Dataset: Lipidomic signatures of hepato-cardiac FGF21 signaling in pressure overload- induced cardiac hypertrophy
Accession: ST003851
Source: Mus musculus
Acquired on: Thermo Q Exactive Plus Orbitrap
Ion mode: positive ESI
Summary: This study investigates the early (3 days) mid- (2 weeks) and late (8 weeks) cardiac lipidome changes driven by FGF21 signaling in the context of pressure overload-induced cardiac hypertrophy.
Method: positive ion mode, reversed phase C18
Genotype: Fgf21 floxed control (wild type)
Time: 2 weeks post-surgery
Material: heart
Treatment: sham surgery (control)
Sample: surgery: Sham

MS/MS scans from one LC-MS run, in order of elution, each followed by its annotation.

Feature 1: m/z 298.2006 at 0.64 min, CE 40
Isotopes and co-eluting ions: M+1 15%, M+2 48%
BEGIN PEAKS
216.1226|999 [C10H18NO4+ (loss of C6H10)]
159.0648|334 [C7H11O4+]
99.0444|277 [C5H7O2+]
298.2002|215 [C16H28NO4+ precursor]
84.0813|182 [C5H10N+]
115.0392|147 [C5H7O3+]
102.0916|134 [C5H12NO+]
87.0445|63 [C4H7O2+]
55.0186|24
58.0659|19
60.0815|14
81.0702|14
67.0550|12
END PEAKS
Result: Composition C16H28NO4+; not identified further.

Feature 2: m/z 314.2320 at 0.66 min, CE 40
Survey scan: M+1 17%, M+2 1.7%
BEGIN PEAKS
85.0289|999 [C4H5O2+]
314.2317|571 [C17H32NO4+ precursor]
60.0816|150 [C3H10N+]
100.0761|131 [C5H10NO+]
255.1583|88
214.1433|65 [C11H20NO3+]
84.0812|42 [C5H10N+]
144.1012|37
88.1126|34
57.0706|34
58.0658|34
123.1167|31
69.0704|30
72.0814|28
END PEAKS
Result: CAR 10:1, C17H31NO4, [M+H]+; acylcarnitine by its class-specific fragments.

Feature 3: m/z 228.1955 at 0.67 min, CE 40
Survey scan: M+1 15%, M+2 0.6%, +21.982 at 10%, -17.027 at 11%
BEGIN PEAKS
95.0859|999 [C7H11+]
81.0704|494 [C6H9+]
67.0550|488 [C5H7+]
175.1478|443 [C13H19+ (loss of 2 H2O + NH3)]
109.1014|425 [C8H13+]
83.0861|322 [C6H11+]
55.0551|312 [C4H7+]
193.1585|236 [C13H21O+ (loss of H2O + NH3)]
69.0706|204 [C5H9+]
97.1016|176 [C7H13+]
228.1961|168 [C13H26NO2+ precursor]
93.0703|140 [C7H9+]
133.1011|120 [C10H13+ (loss of C3H13NO2)]
119.0858|114 [C9H11+]
END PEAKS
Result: Composition C13H26NO2+; not identified further.
